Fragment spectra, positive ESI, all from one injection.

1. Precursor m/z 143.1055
MAJOR (> 10 %) | 97.0650 [C6H9O+ (loss of C2H6O)] / 107.0853 [C8H11+ (loss of 2 H2O)] / 125.0954 [C8H13O+ (loss of H2O)] / 141.0508 / 141.0907 / 143.1070 [C8H15O2+ (precursor)]
MINOR (≤ 10 %) | 97.0240 / 97.0990 [C7H13+ (loss of CH2O2)] / 99.0456 / 109.0361 / 118.0484 / 122.0199 / 125.0585 / 125.9862 / 126.0967 / 127.0493 / 127.0728 [C7H11O2+ (loss of CH4)] / 129.1229 / 132.0262 / 140.9770 / 141.0266 / 141.1123
Annotation: The ion is C8H15O2+. tR 0.7 min.
Ranked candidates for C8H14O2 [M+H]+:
0.24 CCCC1CCCC(=O)O1
0.09 4,7-dimethyloxepan-2-one, CC1CCC(C)OC(=O)C1
0.08 6,7-dimethyloxepan-2-one, CC1CCCC(=O)OC1C
0.59 none of these

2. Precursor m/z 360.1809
MAJOR (> 10 %) | 105.0328 [C7H5O+] / 163.0746 [C10H11O2+] / 164.0767 / 167.0697 [C9H11O3+]
MINOR (≤ 10 %) | 99.0496 / 106.0365 / 107.0482 / 123.0380 / 133.0242 / 137.0556 / 143.1218 / 144.0673 / 151.0389 / 181.0475 [C9H9O4+] / 184.0649 / 207.0586 / 208.0936 [C11H14NO3+] / 226.1192 / 261.0571 / 268.0840 / 276.0062 / 277.0377
Annotation: The ion is C20H26NO5+. tR 2.2 min.

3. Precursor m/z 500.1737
MAJOR (> 10 %) | 181.0489 [C9H9O4+] / 182.0515 / 199.0567 [C9H11O5+] / 325.0917 [C15H17O8+] / 343.1009 [C15H19O9+]
MINOR (≤ 10 %) | 109.0278 [C6H5O2+] / 112.0460 / 127.0386 / 139.0340 / 142.0271 / 153.0547 [C8H9O3+] / 167.0707 / 200.0631 / 207.0642 / 225.1059 / 283.1532 [C15H23O5+] / 326.0803 / 344.1047 / 360.0844 / 421.1060 / 432.1019 / 497.2537
Annotation: Likely formula C22H26O12 ([M+NH4]+, ion C22H30NO12+). Likely class: Tannins. tR 2.8 min.
Ranked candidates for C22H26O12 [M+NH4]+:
0.23 4-Hydroxy-2-methoxyphenol 1-O-(6-O-syringoyl)glucoside, COc1cc(O)ccc1OC1OC(COC(=O)c2cc(OC)c(O)c(OC)c2)C(O)C(O)C1O
0.12 COc1cc(OC2OC(COC(=O)c3cc(OC)c(O)c(OC)c3)C(O)C(O)C2O)ccc1O
0.65 none of these

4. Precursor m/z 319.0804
MAJOR (> 10 %) | 119.0499 [C8H7O+] / 123.0433 [C7H7O2+] / 139.0387 [C7H7O3+] / 147.0456 / 150.0680 / 165.0170 [C8H5O4+] / 165.0527 [C9H9O3+] / 167.0326 [C8H7O4+] / 168.0370 / 284.1589 / 319.0801 [C16H15O7+ (precursor)]
MINOR (≤ 10 %) | 91.0587 / 120.0506 / 133.0831 / 159.1042 / 166.0265 / 199.1258 / 218.0341 / 265.1784 / 283.1501 / 288.0824 / 301.0707 [C16H13O6+ (loss of H2O)]
Annotation: The ion is C16H15O7+. tR 3.0 min.

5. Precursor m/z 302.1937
MAJOR (> 10 %) | 135.0780 [C9H11O+] / 151.0756 [C9H11O2+] / 163.1114 [C11H15O+] / 183.0994 [C10H15O3+] / 191.1035 [C12H15O2+] / 207.1389 [C13H19O2+ (loss of C2H9NO3)] / 209.1168 [C12H17O3+ (loss of C3H11NO2)] / 249.1476 [C15H21O3+ (loss of 2 H2O + NH3)] / 251.1664 / 267.1584 [C15H23O4+ (loss of H2O + NH3)] / 268.1612 / 269.1749 / 285.2834
MINOR (≤ 10 %) | 99.0437 [C5H7O2+] / 113.0670 / 121.0657 [C8H9O+] / 129.0710 [C10H9+] / 165.1107 [C7H17O4+] / 210.1228 / 265.1526 / 282.1719 / 286.1082
Annotation: Likely formula C15H24O5 ([M+NH4]+, ion C15H28NO5+). tR 3.1 min.

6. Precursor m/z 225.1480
MAJOR (> 10 %) | 137.0948 [C9H13O+ (loss of C4H8O2)] / 207.1361 [C13H19O2+ (loss of H2O)] / 208.1391
MINOR (≤ 10 %) | 97.0645 / 99.0427 / 107.0845 [C8H11+] / 123.0776 / 127.0750 / 149.0948 [C10H13O+ (loss of C3H8O2)] / 151.1112 [C10H15O+ (loss of C3H6O2)] / 155.1098 / 161.0907 / 163.1090 [C11H15O+ (loss of C2H6O2)] / 165.1297 / 167.1052 [C10H15O2+ (loss of C3H6O)] / 180.0733 / 189.1279 [C13H17O+ (loss of 2 H2O)] / 191.1035 [C12H15O2+ (loss of CH6O)] / 206.1084 / 209.1122 / 223.0921 / 225.1473 [C13H21O3+ (precursor)]
Annotation: Likely formula C13H20O3 ([M+H]+, ion C13H21O3+). tR 3.1 min.

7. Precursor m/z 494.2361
MAJOR (> 10 %) | 105.0699 [C8H9+] / 107.0485 [C7H7O+] / 133.0634 [C9H9O+] / 149.0580 [C9H9O2+] / 151.0383 [C8H7O3+] / 165.0907 [C10H13O2+] / 181.0488 [C9H9O4+] / 191.1059 [C12H15O2+] / 279.1429 [C12H23O7+] / 283.1515 [C15H23O5+] / 297.1473 [C19H21O3+] / 298.1474 [C11H24NO8+] / 315.1560 [C19H23O4+] / 316.1611 / 494.2417
MINOR (≤ 10 %) | 108.0516 / 134.0699 / 177.0891 [C11H13O2+] / 192.1116 / 284.1576 / 299.1493 / 300.1548
Annotation: The ion is C25H36NO9+. Likely class: Diarylheptanoids. tR 3.1 min.

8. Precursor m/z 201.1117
MAJOR (> 10 %) | 101.0597 [C5H9O2+] / 111.0441 [C6H7O2+ (loss of C4H10O2)] / 129.0544 [C6H9O3+ (loss of C4H8O)] / 201.1118 [C10H17O4+ (precursor)]
MINOR (≤ 10 %) | 102.0630 / 109.1018 [C8H13+ (loss of C2H4O4)] / 112.0466 / 121.0631 / 125.0219 / 130.0588 / 137.0958 [C9H13O+ (loss of CH2O2 + H2O)] / 147.0648 [C6H11O4+ (loss of C4H6)] / 148.0679 / 155.1116 / 156.1078 / 156.1402 / 165.0889 [C10H13O2+ (loss of 2 H2O)] / 173.0126 / 183.0989 [C10H15O3+ (loss of H2O)] / 183.1472 / 184.1018 / 192.0913
Annotation: The ion is C10H17O4+. tR 3.4 min.

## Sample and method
Sample origin: Homo sapiens
Mass spectrometer: maXis
Preparation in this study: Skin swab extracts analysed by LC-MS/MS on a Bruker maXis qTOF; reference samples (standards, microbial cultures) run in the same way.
Material: skin swab
Study: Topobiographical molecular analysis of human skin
